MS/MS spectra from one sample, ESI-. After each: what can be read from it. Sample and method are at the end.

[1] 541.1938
{59.0139 [74] [C2H3O2-] 71.0137 [71] [C3H3O2-] 89.0245 [54] [C3H5O3-] 91.0552 [49] [C7H7-] 99.0086 [40] [C4H3O3-] 101.0244 [66] [C4H5O3-] 113.0246 [122] [C5H5O3-] 117.0344 [81] [C8H5O-] 119.0500 [116] [C8H7O-] 145.0296 [999] [C9H5O2-] 163.0401 [222] [C9H7O3-] 541.1917 [695] [C25H33O13- precursor]}
ID: Likely formula C25H34O13 ([M-H]-, ion C25H33O13-). Energy setting: 27.5.

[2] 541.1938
{72.9931 [766] [C2HO3-] 123.0452 [273] [C7H7O2-] 135.0454 [292] [C8H7O2-] 151.0399 [65] [C8H7O3-] 179.0351 [624] [C9H7O4-] 197.0458 [721] [C9H9O5-] 277.0714 [40] [C14H13O6-] 295.0830 [65] [C14H15O7-] 443.1550 [35] [C20H27O11- loss of C5H6O2] 541.1926 [999] [C25H33O13- precursor]}
ID: Likely formula C25H34O13 ([M-H]-, ion C25H33O13-). Energy setting: 27.5.

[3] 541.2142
{59.0138 [381] [C2H3O2-] 71.0137 [329] [C3H3O2-] 73.0295 [137] [C3H5O2-] 85.0296 [84] [C4H5O2-] 89.0244 [481] [C3H5O3-] 99.0086 [333] [C4H3O3-] 101.0243 [335] [C4H5O3-] 113.0244 [233] [C5H5O3-] 119.0348 [128] [C4H7O4-] 125.0244 [74] [C6H5O3-] 131.0348 [123] [C5H7O4-] 137.0243 [22] [C7H5O3-] 143.0342 [25] [C6H7O4-] 149.0456 [89] [C5H9O5-] 161.0455 [110] [C6H9O5-] 179.0563 [79] [C6H11O6-] 191.0549 [64] 221.0667 [42] [C8H13O7-] 233.0661 [30] [C9H13O7-] 267.1529 [20] 281.1145 [26] 409.1748 [24] 481.2290 [125] 541.2146 [999] [C22H37O15- precursor]}
ID: Ion formula C22H37O15-; adduct and structure open. Energy setting: 27.5.

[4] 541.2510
{59.0139 [340] [C2H3O2-] 71.0139 [262] [C3H3O2-] 85.0296 [74] [C4H5O2-] 89.0245 [412] [C3H5O3-] 101.0244 [298] [C4H5O3-] 113.0244 [163] [C5H5O3-] 119.0349 [85] [C4H7O4-] 131.0349 [42] [C5H7O4-] 161.0455 [42] [C6H9O5-] 187.1345 [69] [C10H19O3-] 191.0563 [40] [C7H11O6-] 349.1881 [98] [C16H29O8-] 481.2296 [999] [C21H37O12- loss of C2H4O2]}
ID: Likely formula C21H38O12 ([M+CH3COO]-, ion C23H41O14-). Energy setting: 27.5.

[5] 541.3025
{59.0139 [536] [C2H3O2-] 71.0138 [181] [C3H3O2-] 73.0294 [87] [C3H5O2-] 83.0139 [54] [C4H3O2-] 85.0295 [113] [C4H5O2-] 101.0243 [244] [C4H5O3-] 113.0249 [104] [C5H5O3-] 161.0454 [53] [C6H9O5-] 481.2817 [999] [C26H41O8- loss of C2H4O2] 541.2991 [63] [C28H45O10- precursor]}
ID: Ion formula C28H45O10-; adduct and structure open. Energy setting: 27.5.

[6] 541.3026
{59.0138 [999] [C2H3O2-] 71.0138 [146] [C3H3O2-] 73.0294 [69] [C3H5O2-] 85.0295 [57] [C4H5O2-] 101.0243 [118] [C4H5O3-] 113.0247 [78] [C5H5O3-] 481.2825 [167] [C26H41O8- loss of C2H4O2] 499.2931 [150] [C26H43O9- loss of C2H2O] 541.3017 [195] [C28H45O10- precursor]}
ID: Ion formula C28H45O10-; adduct and structure open. Energy setting: 27.5.

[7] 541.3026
{59.0138 [999] [C2H3O2-] 71.0138 [175] [C3H3O2-] 73.0296 [86] [C3H5O2-] 85.0294 [77] [C4H5O2-] 101.0243 [163] [C4H5O3-] 113.0245 [79] [C5H5O3-] 277.2170 [49] [C18H29O2-] 481.2807 [214] [C26H41O8- loss of C2H4O2] 499.2927 [157] [C26H43O9- loss of C2H2O] 541.3039 [356] [C28H45O10- precursor]}
ID: Ion formula C28H45O10-; adduct and structure open. Energy setting: 27.5.

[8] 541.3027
{59.0139 [999] [C2H3O2-] 71.0137 [154] [C3H3O2-] 73.0295 [64] [C3H5O2-] 85.0294 [66] [C4H5O2-] 101.0244 [185] [C4H5O3-] 113.0246 [70] [C5H5O3-] 161.0461 [57] [C6H9O5-] 481.2826 [300] [C26H41O8- loss of C2H4O2] 499.2903 [109] [C26H43O9- loss of C2H2O] 541.3036 [276] [C28H45O10- precursor]}
ID: Ion formula C28H45O10-; adduct and structure open. Energy setting: 27.5.

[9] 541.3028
{59.0139 [129] [C2H3O2-] 71.0138 [180] [C3H3O2-] 73.0294 [63] [C3H5O2-] 101.0243 [138] [C4H5O3-] 113.0242 [57] [C5H5O3-] 161.0450 [44] [C6H9O5-] 299.2009 [45] [C20H27O2-] 319.2282 [733] [C20H31O3-] 481.2812 [999] [C26H41O8- loss of C2H4O2]}
ID: Ion formula C28H45O10-; adduct and structure open. Likely class: Prenol lipids. Energy setting: 27.5.

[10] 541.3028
{59.0138 [999] [C2H3O2-] 71.0138 [123] [C3H3O2-] 73.0295 [66] [C3H5O2-] 85.0295 [73] [C4H5O2-] 101.0245 [155] [C4H5O3-] 113.0242 [72] [C5H5O3-] 277.2177 [52] [C18H29O2-] 481.2831 [142] [C26H41O8- loss of C2H4O2] 499.2914 [138] [C26H43O9- loss of C2H2O] 541.3040 [348] [C28H45O10- precursor]}
ID: Ion formula C28H45O10-; adduct and structure open. Energy setting: 27.5.

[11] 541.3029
{59.0138 [999] [C2H3O2-] 71.0138 [72] [C3H3O2-] 101.0243 [49] [C4H5O3-] 481.2801 [179] [C26H41O8- loss of C2H4O2] 541.3022 [523] [C28H45O10- precursor]}
ID: Ion formula C28H45O10-; adduct and structure open. Energy setting: 27.5.

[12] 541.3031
{59.0139 [999] [C2H3O2-] 71.0138 [118] [C3H3O2-] 73.0296 [48] [C3H5O2-] 85.0295 [64] [C4H5O2-] 89.0245 [40] [C3H5O3-] 101.0245 [94] [C4H5O3-] 113.0245 [115] [C5H5O3-] 277.2167 [61] [C18H29O2-] 481.2814 [386] [C26H41O8- loss of C2H4O2] 499.2947 [69] 541.3042 [423] [C28H45O10- precursor]}
ID: Ion formula C28H45O10-; adduct and structure open. Energy setting: 27.5.

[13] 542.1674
{308.0568 [999] [C17H10NO5-] 323.0804 [430] [C18H13NO5-•] 338.1037 [916] [C19H16NO5-] 542.1635 [47] [C27H28NO11- precursor]}
ID: Likely formula C27H29NO11 ([M-H]-, ion C27H28NO11-). Energy setting: 27.5.

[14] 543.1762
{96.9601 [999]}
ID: No annotation. Energy setting: 27.5.

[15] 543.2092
{59.0138 [274] [C2H3O2-] 71.0138 [259] [C3H3O2-] 73.0293 [58] [C3H5O2-] 85.0295 [89] [C4H5O2-] 89.0243 [149] [C3H5O3-] 99.0088 [50] [C4H3O3-] 101.0243 [186] [C4H5O3-] 113.0243 [137] [C5H5O3-] 119.0350 [46] [C4H7O4-] 149.0242 [92] [C8H5O3-] 161.0455 [227] [C6H9O5-] 164.0478 [851] [C9H8O3-•] 179.0713 [692] [C10H11O3-] 190.0271 [125] [C10H6O4-•] 205.0505 [321] [C11H9O4-] 205.1233 [616] [C13H17O2-] 222.0533 [46] 223.0604 [75] [C11H11O5-] 297.0980 [999] [C14H17O7-] 367.1765 [138] [C19H27O7-] 469.1718 [386] [C22H29O11- loss of C3H6O2] 543.2023 [41] [C25H35O13- precursor]}
ID: Ion formula C25H35O13-; adduct and structure open. Energy setting: 27.5.

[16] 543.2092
{59.0138 [274] [C2H3O2-] 71.0138 [259] [C3H3O2-] 73.0293 [58] [C3H5O2-] 85.0295 [89] [C4H5O2-] 89.0243 [149] [C3H5O3-] 99.0088 [50] [C4H3O3-] 101.0243 [186] [C4H5O3-] 113.0243 [137] [C5H5O3-] 119.0350 [46] [C4H7O4-] 149.0242 [92] [C8H5O3-] 161.0455 [227] [C6H9O5-] 164.0478 [851] [C9H8O3-•] 179.0713 [692] [C10H11O3-] 190.0271 [125] [C10H6O4-•] 205.0505 [321] [C11H9O4-] 205.1233 [616] [C13H17O2-] 222.0533 [46] 223.0604 [75] [C11H11O5-] 297.0980 [999] [C14H17O7-] 367.1765 [138] [C19H27O7-] 469.1718 [386] [C22H29O11- loss of C3H6O2] 543.2023 [41] [C25H35O13- precursor]}
ID: Ion formula C25H35O13-; adduct and structure open. Energy setting: 27.5.

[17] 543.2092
{59.0138 [268] [C2H3O2-] 71.0138 [145] [C3H3O2-] 85.0292 [40] [C4H5O2-] 89.0240 [118] [C3H5O3-] 93.0344 [27] [C6H5O-] 101.0241 [101] [C4H5O3-] 113.0241 [91] [C5H5O3-] 127.0400 [90] [C6H7O3-] 134.0369 [93] [C8H6O2-•] 149.0241 [39] [C8H5O3-] 155.0356 [38] [C7H7O4-] 164.0482 [177] [C9H8O3-•] 171.1025 [105] [C9H15O3-] 179.0712 [42] [C10H11O3-] 188.0475 [30] 193.0504 [39] [C10H9O4-] 205.0512 [142] [C11H9O4-] 206.0590 [176] [C11H10O4-•] 221.0822 [307] [C12H13O4-] 223.0616 [384] [C11H11O5-] 237.0764 [115] [C12H13O5-] 250.0471 [94] 265.0719 [480] [C13H13O6-] 295.0818 [27] [C14H15O7-] 325.0941 [30] [C15H17O8-] 337.1509 [40] [C14H25O9-] 483.2988 [155] 543.2076 [999] [C25H35O13- precursor]}
ID: Likely formula C25H36O13 ([M-H]-, ion C25H35O13-). Energy setting: 27.5.

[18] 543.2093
{59.0138 [330] [C2H3O2-] 71.0138 [202] [C3H3O2-] 85.0293 [82] [C4H5O2-] 89.0243 [230] [C3H5O3-] 101.0244 [117] [C4H5O3-] 113.0244 [70] [C5H5O3-] 119.0347 [67] [C4H7O4-] 149.0244 [119] [C8H5O3-] 161.0451 [119] [C6H9O5-] 164.0479 [999] [C9H8O3-•] 171.1025 [184] [C9H15O3-] 179.0714 [866] [C10H11O3-] 190.0274 [189] [C10H6O4-•] 205.0509 [544] [C11H9O4-] 205.1235 [170] [C13H17O2-] 223.0622 [167] [C11H11O5-] 297.0982 [966] [C14H17O7-] 469.1713 [821] [C22H29O11- loss of C3H6O2]}
ID: Ion formula C25H35O13-; adduct and structure open. Energy setting: 27.5.

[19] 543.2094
{59.0138 [466] [C2H3O2-] 71.0138 [273] [C3H3O2-] 85.0295 [45] [C4H5O2-] 89.0244 [391] [C3H5O3-] 96.9601 [48] 101.0245 [133] [C4H5O3-] 113.0245 [108] [C5H5O3-] 119.0349 [115] [C4H7O4-] 135.0451 [40] [C8H7O2-] 163.0404 [79] [C9H7O3-] 164.0480 [112] [C9H8O3-•] 179.0561 [45] [C6H11O6-] 179.0715 [82] [C10H11O3-] 190.0277 [55] 205.0508 [133] [C11H9O4-] 207.0296 [56] [C10H7O5-] 274.0837 [51] 289.1084 [43] [C16H17O5-] 297.0981 [49] [C14H17O7-] 469.1721 [999] [C22H29O11- loss of C3H6O2]}
ID: Ion formula C25H35O13-; adduct and structure open. Energy setting: 27.5.

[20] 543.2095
{59.0138 [152] [C2H3O2-] 71.0138 [68] [C3H3O2-] 89.0243 [65] [C3H5O3-] 101.0244 [50] [C4H5O3-] 113.0245 [101] [C5H5O3-] 127.0403 [25] [C6H7O3-] 139.0764 [61] [C8H11O2-] 149.0242 [74] [C8H5O3-] 155.0354 [22] [C7H7O4-] 164.0481 [219] [C9H8O3-•] 171.1027 [47] [C9H15O3-] 179.0710 [83] [C10H11O3-] 188.0485 [20] 205.0505 [145] [C11H9O4-] 206.0584 [253] [C11H10O4-•] 208.0376 [56] [C10H8O5-•] 221.0820 [404] [C12H13O4-] 223.0613 [458] [C11H11O5-] 237.0768 [132] [C12H13O5-] 250.0488 [106] [C12H10O6-•] 265.0719 [497] [C13H13O6-] 295.0836 [42] [C14H15O7-] 325.0919 [42] [C15H17O8-] 337.1507 [60] [C14H25O9-] 415.2341 [50] 499.2903 [23] 543.2088 [999] [C25H35O13- precursor]}
ID: Likely formula C25H36O13 ([M-H]-, ion C25H35O13-). Energy setting: 27.5.

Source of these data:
Organism listed for the study: Coptis chinensis
MS platform: Q Exactive
Data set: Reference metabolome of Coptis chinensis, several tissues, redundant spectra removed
